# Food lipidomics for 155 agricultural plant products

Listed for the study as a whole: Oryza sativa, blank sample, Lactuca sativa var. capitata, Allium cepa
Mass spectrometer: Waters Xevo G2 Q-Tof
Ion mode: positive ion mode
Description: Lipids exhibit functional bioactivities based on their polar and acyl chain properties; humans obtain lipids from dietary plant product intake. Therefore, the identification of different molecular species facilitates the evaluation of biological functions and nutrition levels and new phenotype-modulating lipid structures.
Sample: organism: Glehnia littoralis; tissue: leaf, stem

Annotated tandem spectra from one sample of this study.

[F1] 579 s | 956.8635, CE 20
strong (>30%): 659.598 [C43H79O4+] 599.503 [C39H67O4+] 660.604
medium (5-30%): 600.510 [C39H68O4+•] 956.854 [C61H114NO6+ precursor] 661.598 [C42H79NO4+•] 939.847 940.840 319.273
weak (<5%): 263.238 [C18H31O+] 940.876 175.150 601.493 660.690 319.258 940.799 939.799 263.224
Call: Level 3: TG 58:4 | C61H110O6 | [M+NH4]+.

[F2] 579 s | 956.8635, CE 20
strong (>30%): 659.596 [C43H79O4+] 660.598 599.497 956.865 [C61H114NO6+ precursor]
medium (5-30%): 600.514 [C39H68O4+•] 661.599 599.521 [C36H71O6+] 660.628 [C43H82NO3+] 601.529 940.839 939.851 601.499 600.484 263.237 [C18H31O+]
weak (<5%): 397.358 109.098 121.107 262.235
Call: [M+NH4]+ of TG 58:4, C61H110O6 (rule-based lipid annotation).

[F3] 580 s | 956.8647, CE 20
strong (>30%): 659.601 [C43H79O4+] 660.587 [C42H78NO4+] 599.504 [C39H67O4+] 600.511 [C39H68O4+•]
medium (5-30%): 956.873 [C61H114NO6+ precursor] 939.824 600.488 507.434 661.606
weak (<5%): 544.440 658.587 939.875 939.783 261.223 [C18H29O+] 107.087 602.528 263.235 653.732
Call: Ion formula C61H114NO6+; adduct and structure open. Likely class: Glycerolipids. Estimated probability 1.00.

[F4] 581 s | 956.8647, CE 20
strong (>30%): 659.601 [C43H79O4+] 660.600 [C43H80O4+•] 599.507 [C39H67O4+] 956.865 [C61H114NO6+ precursor]
medium (5-30%): 600.508 661.604 939.822 263.229 163.138 659.541 662.646 [C43H84NO3+] 657.581 [C43H77O4+]
weak (<5%): 661.639 954.823 397.357 599.465 165.211 940.845
Call: Lipid: TG 58:4 (C61H110O6, [M+NH4]+).

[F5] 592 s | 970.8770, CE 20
strong (>30%): 673.609 [C44H81O4+] 599.500 [C39H67O4+] 674.619 [C44H82O4+•] 970.875 [C62H116NO6+ precursor]
medium (5-30%): 954.863 [C62H114O6+•] 599.525 [C36H71O6+] 953.859 [C62H113O6+] 675.618 [C43H81NO4+•] 672.570 [C43H76O5+•] 209.129 600.496 [C38H66NO4+] 263.237 [C18H31O+] 600.521 [C35H70NO6+] 665.637 563.480 601.501 177.159 337.276
Call: [M+NH4]+ of TG 59:4, C62H112O6 (rule-based lipid annotation). Only the total of carbons and double bonds is known.

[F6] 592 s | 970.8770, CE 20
strong (>30%): 673.610 [C44H81O4+] 599.505 [C39H67O4+] 674.616
medium (5-30%): 600.506 970.873 [C62H116NO6+ precursor] 675.629 [C44H83O4+] 674.636 955.851 674.572 [C42H76NO5+] 953.867
weak (<5%): 601.528 681.540 954.885 411.389 954.837 677.153 137.126 209.150
Call: Level 3: TG 59:4 | C62H112O6 | [M+NH4]+. Sum composition; the individual chains are not resolved.

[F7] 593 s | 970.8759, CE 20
strong (>30%): 673.612 [C44H81O4+] 599.502 [C39H67O4+] 970.877 [C62H116NO6+ precursor] 674.619 [C44H82O4+•]
medium (5-30%): 600.504 675.622 953.834 954.879 588.930
weak (<5%): 263.231 677.733 525.478 676.624 953.889 263.243 672.589 955.867 675.052
Call: Lipid: TG 59:4 (C62H112O6, [M+NH4]+). Sum composition; the individual chains are not resolved.

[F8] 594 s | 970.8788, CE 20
strong (>30%): 673.617 [C44H81O4+] 674.614 970.880 [C62H116NO6+ precursor] 599.503 [C39H67O4+]
medium (5-30%): 600.512 [C39H68O4+•] 953.852 [C62H113O6+] 675.604 599.480 245.211 [C14H29O3+] 411.383 [C26H51O3+] 189.159 601.521 [C39H69O4+]
weak (<5%): 954.867 175.144 109.104 263.235 163.152 166.137
Call: Lipid: TG 59:4 (C62H112O6, [M+NH4]+).

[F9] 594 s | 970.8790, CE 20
strong (>30%): 673.614 [C44H81O4+] 599.507 [C39H67O4+] 953.850 [C62H113O6+] 600.503
medium (5-30%): 673.587 970.887 [C62H116NO6+ precursor] 674.610 [C43H80NO4+] 675.628 [C44H83O4+] 263.227 954.902 263.243
weak (<5%): 320.249 163.153 601.495 337.276 935.789 109.099 954.835
Call: Ion formula C62H116NO6+; adduct and structure open. Likely class: Glycerolipids. Estimated probability 0.99.

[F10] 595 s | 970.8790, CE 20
strong (>30%): 673.613 [C44H81O4+] 599.498 970.887 [C62H116NO6+ precursor] 674.602
medium (5-30%): 600.509 [C39H68O4+•] 601.512 953.852 [C62H113O6+] 599.529 [C39H69NO3+•] 674.642 [C44H84NO3+] 954.831 411.390 599.645 [C43H83+] 953.798 954.887 842.612 279.228
weak (<5%): 675.631 [C44H83O4+] 135.122
Call: Lipid: TG 59:4 (C62H112O6, [M+NH4]+).

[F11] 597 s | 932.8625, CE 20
strong (>30%): 575.500 [C37H67O4+] 635.601 [C41H79O4+] 659.607 659.582 [C42H77NO4+•] 660.605 [C43H80O4+•] 636.611
medium (5-30%): 932.855 [C59H114NO6+ precursor] 576.505 575.539 [C38H71O3+] 263.230 636.519 [C38H70NO6+] 661.596 631.549 239.240 283.224 [C17H31O3+] 123.121 571.184 637.591
Call: Ion formula C59H114NO6+; adduct and structure open. Likely class: Glycerolipids. Estimated probability 0.97.

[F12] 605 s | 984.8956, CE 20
strong (>30%): 687.632 [C45H83O4+] 599.503 [C39H67O4+] 688.629 984.895 [C63H118NO6+ precursor]
medium (5-30%): 600.502 [C38H66NO4+] 968.861 [C62H114NO6+] 967.889 [C63H117NO5+•] 600.523 [C35H70NO6+] 967.849 425.392 969.886 689.637 601.523 165.160
weak (<5%): 717.672 [C47H89O4+] 261.221 [C18H29O+] 337.262 601.477
Call: Ion formula C63H118NO6+; adduct and structure open. Likely class: Glycerolipids. Estimated probability 1.00.

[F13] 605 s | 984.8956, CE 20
strong (>30%): 687.627 [C45H83O4+] 599.501 [C39H67O4+]
medium (5-30%): 984.886 [C63H118NO6+ precursor] 688.626 [C44H82NO4+] 690.638 [C44H84NO4+] 968.881 [C63H116O6+•] 688.649 [C41H86NO6+] 263.232 600.492 600.519 [C35H70NO6+] 689.635 689.671
weak (<5%): 967.887 862.503 164.156 244.036 688.825 107.088
Call: Ion formula C63H118NO6+; adduct and structure open. Likely class: Glycerolipids. Estimated probability 1.00.

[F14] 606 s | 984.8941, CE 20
strong (>30%): 687.627 [C45H83O4+] 599.500 [C39H67O4+] 688.640 [C41H86NO6+] 600.505 984.886 [C63H118NO6+ precursor]
medium (5-30%): 688.604 [C44H80O5+•] 599.470 967.870 [C63H115O6+] 693.629 969.879 968.858 [C62H114NO6+] 689.649 263.239
weak (<5%): 337.277 195.176 600.475 603.853 129.131
Call: Ion formula C63H118NO6+; adduct and structure open. Likely class: Glycerolipids. Estimated probability 1.00.

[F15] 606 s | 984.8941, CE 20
strong (>30%): 687.629 [C45H83O4+] 599.505 [C39H67O4+] 688.630 600.504 984.908
medium (5-30%): 689.637 968.871 176.149 245.225 [C18H29+] 425.402
weak (<5%): 685.637 967.833 599.660 688.578 600.547 191.181 967.887 261.216
Call: Level 3: TG 60:4 | C63H114O6 | [M+NH4]+.

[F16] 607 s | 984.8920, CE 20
strong (>30%): 687.625 [C45H83O4+] 599.500 [C39H67O4+] 688.614 600.499 [C38H66NO4+]
medium (5-30%): 688.645 [C41H86NO6+] 984.882 968.868 [C62H114NO6+] 967.850 109.102 263.247 425.401
weak (<5%): 689.614 601.494 689.646 245.224 263.236 599.593 113.090
Call: Ion formula C63H118NO6+; adduct and structure open. Likely class: Glycerolipids. Estimated probability 1.00.

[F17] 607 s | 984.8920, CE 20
strong (>30%): 687.627 [C45H83O4+] 688.630 599.512 984.886 [C63H118NO6+ precursor] 600.509 [C39H68O4+•]
medium (5-30%): 599.478 689.635 967.865 [C63H115O6+] 969.879 425.391 950.849 [C62H112NO5+] 689.659
weak (<5%): 601.501 263.233 968.844 333.347 685.624 968.890
Call: Ion formula C63H118NO6+; adduct and structure open. Likely class: Glycerolipids. Estimated probability 0.99.

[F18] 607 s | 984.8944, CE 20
strong (>30%): 687.629 [C45H83O4+] 599.507 984.889 [C63H118NO6+ precursor] 688.632
medium (5-30%): 600.508 689.640 [C45H85O4+] 967.877 515.424 [C37H55O+] 263.241 968.844
weak (<5%): 968.877 687.840 245.138 869.771 338.292 690.646 161.137 686.604
Call: Ion formula C63H118NO6+; adduct and structure open. Likely class: Glycerolipids. Estimated probability 1.00.

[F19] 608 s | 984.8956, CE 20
strong (>30%): 687.632 [C45H83O4+] 599.500 [C39H67O4+] 688.633 [C45H84O4+•] 984.899 [C63H118NO6+ precursor]
medium (5-30%): 687.589 [C44H79O5+] 688.601 [C44H80O5+•] 689.644 [C45H85O4+] 263.236 [C18H31O+] 600.522 [C35H70NO6+] 968.881 600.491 163.158 537.700 967.876
weak (<5%): 969.716 601.523 129.929 425.403
Call: Level 3: TG 60:4 | C63H114O6 | [M+NH4]+. Only the total of carbons and double bonds is known.

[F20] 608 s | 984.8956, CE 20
strong (>30%): 687.629 [C45H83O4+] 599.502 [C39H67O4+] 688.633 600.510 [C39H68O4+•]
medium (5-30%): 967.864 [C63H115O6+] 688.658 [C45H86NO3+] 307.264 [C20H35O2+] 688.606 263.239 968.871 [C63H116O6+•] 261.218 601.511 245.228 689.633 123.116 [C9H15+]
weak (<5%): 689.675 [C46H89O3+] 969.863 263.223
Call: [M+NH4]+ of TG 60:4, C63H114O6 (rule-based lipid annotation). Only the total of carbons and double bonds is known.

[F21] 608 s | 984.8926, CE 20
strong (>30%): 599.503 [C39H67O4+] 687.608 687.637 688.631 [C45H84O4+•] 984.901 [C63H118NO6+ precursor] 600.506 599.523 [C36H71O6+]
medium (5-30%): 258.213 689.638 967.843 967.887 [C63H117NO5+•] 968.880 263.231 123.119 601.519 [C39H69O4+] 135.115 109.107 690.663
Call: Ion formula C63H118NO6+; adduct and structure open. Likely class: Glycerolipids. Estimated probability 1.00.

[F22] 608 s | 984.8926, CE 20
strong (>30%): 687.616 [C44H81NO4+•] 599.484 688.631 [C45H84O4+•] 687.648 [C42H87O6+] 599.513
medium (5-30%): 967.863 [C63H115O6+] 601.501 600.485 968.870 [C63H116O6+•] 689.643 [C45H85O4+] 600.514 263.244 685.626 299.231 387.318
weak (<5%): 427.412 [C27H55O3+] 439.429 [C32H55+] 686.626 [C41H84NO6+]
Call: Ion formula C63H118NO6+; adduct and structure open. Likely class: Glycerolipids. Estimated probability 0.94.

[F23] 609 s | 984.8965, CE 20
strong (>30%): 687.628 [C45H83O4+] 599.502 [C39H67O4+] 600.493 984.897 [C63H118NO6+ precursor] 688.625 [C44H82NO4+]
medium (5-30%): 967.812 968.851 967.878 689.627 397.361 968.902 232.216 263.243 613.572 [C38H77O5+] 616.491 [C38H66NO5+] 525.452
weak (<5%): 599.461 107.089
Call: Ion formula C63H118NO6+; adduct and structure open. Likely class: Glycerolipids. Estimated probability 0.95.

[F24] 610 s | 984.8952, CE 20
strong (>30%): 687.630 [C45H83O4+] 599.500 [C39H67O4+] 688.631 [C45H84O4+•] 687.672 396.353
medium (5-30%): 600.512 [C39H68O4+•] 967.872 [C63H115O6+] 968.902 601.512 689.620 263.243 339.294 320.267 689.670 968.849 385.361 177.139 494.394
Call: [M+NH4]+ of TG 60:4, C63H114O6 (rule-based lipid annotation).

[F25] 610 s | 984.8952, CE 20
strong (>30%): 599.506 [C39H67O4+] 688.624 [C44H82NO4+] 687.622 984.883 [C63H118NO6+ precursor] 687.655 [C45H85NO3+•]
medium (5-30%): 599.550 599.155 600.496 [C38H66NO4+] 689.622 967.875 600.525 689.654 968.867 [C62H114NO6+] 149.135 949.851 [C63H113O5+] 690.641 [C44H84NO4+] 468.917 603.531 [C39H71O4+]
Call: Ion formula C63H118NO6+; adduct and structure open. Likely class: Glycerolipids. Estimated probability 0.97.
